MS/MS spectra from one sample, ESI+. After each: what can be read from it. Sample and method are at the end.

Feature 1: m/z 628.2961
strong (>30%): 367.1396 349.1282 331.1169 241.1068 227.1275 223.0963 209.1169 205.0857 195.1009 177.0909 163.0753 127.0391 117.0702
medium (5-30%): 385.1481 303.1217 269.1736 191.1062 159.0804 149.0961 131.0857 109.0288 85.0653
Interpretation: Likely formula C30H42O13 ([M+NH4]+, ion C30H46NO13+). Estimated probability 0.99. Eluted at 5.1 min.
Peak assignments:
m/z 385.1481 C18H25O9+
m/z 367.1396 C18H23O8+
m/z 349.1282 C18H21O7+
m/z 331.1169 C18H19O6+
m/z 303.1217 C17H19O5+
m/z 269.1736 C15H25O4+
m/z 241.1068 C12H17O5+
m/z 227.1275 C12H19O4+
m/z 223.0963 C12H15O4+
m/z 209.1169 C12H17O3+
m/z 205.0857 C12H13O3+
m/z 195.1009 C11H15O3+
m/z 191.1062 C12H15O2+
m/z 177.0909 C11H13O2+
m/z 163.0753 C10H11O2+
m/z 159.0804 C11H11O+
m/z 149.0961 C10H13O+
m/z 131.0857 C10H11+
m/z 127.0391 C6H7O3+
m/z 117.0702 C9H9+
m/z 109.0288 C6H5O2+
m/z 85.0653 C5H9O+

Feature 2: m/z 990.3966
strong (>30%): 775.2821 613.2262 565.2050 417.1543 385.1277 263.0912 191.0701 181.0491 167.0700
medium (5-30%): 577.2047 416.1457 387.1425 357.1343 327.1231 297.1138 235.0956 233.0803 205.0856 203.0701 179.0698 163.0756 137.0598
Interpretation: Likely formula C48H60O21 ([M+NH4]+, ion C48H64NO21+). Estimated probability 0.95. Eluted at 5.1 min.
Peak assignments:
m/z 775.2821 C38H47O17+
m/z 613.2262 C32H37O12+
m/z 577.2047 C32H33O10+
m/z 565.2050 C31H33O10+
m/z 417.1543 C22H25O8+
m/z 416.1457 C32H18N+
m/z 387.1425 C21H23O7+
m/z 385.1277 C21H21O7+
m/z 357.1343 C20H21O6+
m/z 327.1231 C19H19O5+
m/z 297.1138 C18H17O4+
m/z 263.0912 C14H15O5+
m/z 235.0956 C13H15O4+
m/z 233.0803 C13H13O4+
m/z 205.0856 C12H13O3+
m/z 203.0701 C12H11O3+
m/z 191.0701 C11H11O3+
m/z 181.0491 C9H9O4+
m/z 179.0698 C10H11O3+
m/z 167.0700 C9H11O3+
m/z 163.0756 C10H11O2+
m/z 137.0598 C8H9O2+

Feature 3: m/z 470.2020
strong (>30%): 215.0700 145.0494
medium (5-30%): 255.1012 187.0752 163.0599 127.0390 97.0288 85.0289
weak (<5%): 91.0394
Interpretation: Likely formula C22H28O10 ([M+NH4]+, ion C22H32NO10+). Estimated probability 0.87. Eluted at 5.1 min.
Peak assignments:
m/z 255.1012 C16H15O3+
m/z 215.0700 C13H11O3+
m/z 187.0752 C12H11O2+
m/z 163.0599 C6H11O5+
m/z 145.0494 C6H9O4+
m/z 127.0390 C6H7O3+
m/z 97.0288 C5H5O2+
m/z 85.0289 C4H5O2+

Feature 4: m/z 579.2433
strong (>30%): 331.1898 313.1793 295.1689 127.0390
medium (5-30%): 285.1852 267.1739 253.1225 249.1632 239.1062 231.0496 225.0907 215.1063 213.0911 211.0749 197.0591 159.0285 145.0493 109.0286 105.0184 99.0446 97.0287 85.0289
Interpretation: Likely formula C29H38O12 ([M+H]+, ion C29H39O12+). Estimated probability 0.92. Eluted at 5.1 min.
Peak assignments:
m/z 331.1898 C20H27O4+
m/z 313.1793 C20H25O3+
m/z 295.1689 C20H23O2+
m/z 285.1852 C19H25O2+
m/z 267.1739 C19H23O+
m/z 253.1225 C17H17O2+
m/z 249.1632 C19H21+
m/z 239.1062 C16H15O2+
m/z 231.0496 C9H11O7+
m/z 225.0907 C15H13O2+
m/z 215.1063 C14H15O2+
m/z 213.0911 C14H13O2+
m/z 211.0749 C14H11O2+
m/z 197.0591 C13H9O2+
m/z 159.0285 C6H7O5+
m/z 145.0493 C6H9O4+
m/z 127.0390 C6H7O3+
m/z 109.0286 C6H5O2+
m/z 105.0184 C3H5O4+
m/z 99.0446 C5H7O2+
m/z 97.0287 C5H5O2+
m/z 85.0289 C4H5O2+

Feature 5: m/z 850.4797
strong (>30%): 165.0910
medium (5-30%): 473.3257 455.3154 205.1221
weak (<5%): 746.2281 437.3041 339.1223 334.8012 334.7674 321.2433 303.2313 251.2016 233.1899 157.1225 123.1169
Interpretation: Not annotated. Eluted at 5.1 min.

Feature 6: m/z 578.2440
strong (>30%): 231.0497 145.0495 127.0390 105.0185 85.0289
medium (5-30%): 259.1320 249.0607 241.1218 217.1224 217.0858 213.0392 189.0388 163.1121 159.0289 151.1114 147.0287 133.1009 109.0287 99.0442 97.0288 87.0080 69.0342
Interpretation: Likely formula C25H36O14 ([M+NH4]+, ion C25H40NO14+). Likely class: Organooxygen compounds. Estimated probability 0.99. Eluted at 5.2 min.
Peak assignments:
m/z 259.1320 C16H19O3+
m/z 249.0607 C9H13O8+
m/z 241.1218 C16H17O2+
m/z 231.0497 C9H11O7+
m/z 217.1224 C14H17O2+
m/z 217.0858 C13H13O3+
m/z 213.0392 C9H9O6+
m/z 189.0388 C7H9O6+
m/z 163.1121 C11H15O+
m/z 159.0289 C6H7O5+
m/z 151.1114 C10H15O+
m/z 147.0287 C5H7O5+
m/z 145.0495 C6H9O4+
m/z 133.1009 C10H13+
m/z 127.0390 C6H7O3+
m/z 109.0287 C6H5O2+
m/z 105.0185 C3H5O4+
m/z 99.0442 C5H7O2+
m/z 97.0288 C5H5O2+
m/z 87.0080 C3H3O3+
m/z 85.0289 C4H5O2+
m/z 69.0342 C4H5O+

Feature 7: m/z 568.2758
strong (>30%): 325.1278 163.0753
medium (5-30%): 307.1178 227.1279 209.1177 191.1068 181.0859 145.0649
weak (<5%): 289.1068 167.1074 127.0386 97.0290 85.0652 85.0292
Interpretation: Likely formula C28H38O11 ([M+NH4]+, ion C28H42NO11+). Estimated probability 0.98. Eluted at 5.3 min.
Peak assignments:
m/z 325.1278 C16H21O7+
m/z 307.1178 C16H19O6+
m/z 227.1279 C12H19O4+
m/z 209.1177 C12H17O3+
m/z 191.1068 C12H15O2+
m/z 181.0859 C10H13O3+
m/z 163.0753 C10H11O2+
m/z 145.0649 C10H9O+
m/z 85.0652 C5H9O+

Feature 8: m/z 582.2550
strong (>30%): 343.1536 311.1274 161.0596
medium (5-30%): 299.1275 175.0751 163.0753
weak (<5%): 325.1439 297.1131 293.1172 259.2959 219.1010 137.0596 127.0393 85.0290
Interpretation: Likely formula C28H36O12 ([M+NH4]+, ion C28H40NO12+). Estimated probability 0.99. Eluted at 5.4 min.
Peak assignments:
m/z 343.1536 C20H23O5+
m/z 325.1439 C20H21O4+
m/z 311.1274 C19H19O4+
m/z 299.1275 C18H19O4+
m/z 297.1131 C18H17O4+
m/z 293.1172 C19H17O3+
m/z 175.0751 C11H11O2+
m/z 163.0753 C10H11O2+
m/z 161.0596 C10H9O2+
m/z 137.0596 C8H9O2+

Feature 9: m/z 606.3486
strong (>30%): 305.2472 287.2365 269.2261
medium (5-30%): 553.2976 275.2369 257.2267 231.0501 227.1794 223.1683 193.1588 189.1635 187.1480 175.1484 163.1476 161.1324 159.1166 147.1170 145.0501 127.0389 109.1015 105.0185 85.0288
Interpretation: Likely formula C29H48O12 ([M+NH4]+, ion C29H52NO12+). Estimated probability 0.98. Eluted at 5.4 min.
Peak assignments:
m/z 305.2472 C20H33O2+
m/z 287.2365 C20H31O+
m/z 275.2369 C19H31O+
m/z 269.2261 C20H29+
m/z 257.2267 C19H29+
m/z 231.0501 C9H11O7+
m/z 227.1794 C17H23+
m/z 223.1683 C14H23O2+
m/z 193.1588 C13H21O+
m/z 189.1635 C14H21+
m/z 187.1480 C14H19+
m/z 175.1484 C13H19+
m/z 163.1476 C12H19+
m/z 161.1324 C12H17+
m/z 159.1166 C12H15+
m/z 147.1170 C11H15+
m/z 145.0501 C6H9O4+
m/z 127.0389 C6H7O3+
m/z 109.1015 C8H13+
m/z 105.0185 C3H5O4+
m/z 85.0288 C4H5O2+

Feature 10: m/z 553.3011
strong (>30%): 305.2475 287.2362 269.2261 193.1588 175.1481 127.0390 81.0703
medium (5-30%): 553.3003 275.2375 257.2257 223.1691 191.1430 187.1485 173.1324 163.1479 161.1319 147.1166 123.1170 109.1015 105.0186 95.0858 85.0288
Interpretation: Likely formula C29H44O10 ([M+H]+, ion C29H45O10+). Estimated probability 0.95. Eluted at 5.4 min.
Peak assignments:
m/z 553.3003 C29H45O10+ precursor
m/z 305.2475 C20H33O2+
m/z 287.2362 C20H31O+
m/z 275.2375 C19H31O+
m/z 269.2261 C20H29+
m/z 257.2257 C19H29+
m/z 223.1691 C14H23O2+
m/z 193.1588 C13H21O+
m/z 191.1430 C13H19O+
m/z 187.1485 C14H19+
m/z 175.1481 C13H19+
m/z 173.1324 C13H17+
m/z 163.1479 C12H19+
m/z 161.1319 C12H17+
m/z 147.1166 C11H15+
m/z 127.0390 C6H7O3+
m/z 123.1170 C9H15+
m/z 109.1015 C8H13+
m/z 105.0186 C3H5O4+
m/z 95.0858 C7H11+
m/z 85.0288 C4H5O2+
m/z 81.0703 C6H9+

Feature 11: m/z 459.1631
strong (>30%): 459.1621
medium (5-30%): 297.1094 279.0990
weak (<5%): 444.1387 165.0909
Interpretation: Likely formula C22H28O9 ([M+Na]+, ion C22H28NaO9+). Estimated probability 0.99. Eluted at 5.6 min.
Peak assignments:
m/z 459.1621 C22H28NaO9+ precursor
m/z 297.1094 C16H18NaO4+
m/z 279.0990 C16H16NaO3+
m/z 165.0909 C10H13O2+

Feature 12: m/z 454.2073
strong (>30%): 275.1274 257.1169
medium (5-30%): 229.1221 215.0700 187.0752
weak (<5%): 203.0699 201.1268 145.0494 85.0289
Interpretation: Likely formula C22H28O9 ([M+NH4]+, ion C22H32NO9+). Estimated probability 0.98. Eluted at 5.6 min.
Peak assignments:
m/z 275.1274 C16H19O4+
m/z 257.1169 C16H17O3+
m/z 229.1221 C15H17O2+
m/z 215.0700 C13H11O3+
m/z 203.0699 C12H11O3+
m/z 187.0752 C12H11O2+
m/z 85.0289 C4H5O2+

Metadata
Organism or sample type: Satureja montana
Acquired on: Orbitrap Fusion
Setting: botanical garden, adult live plants
Material: leaf
Project: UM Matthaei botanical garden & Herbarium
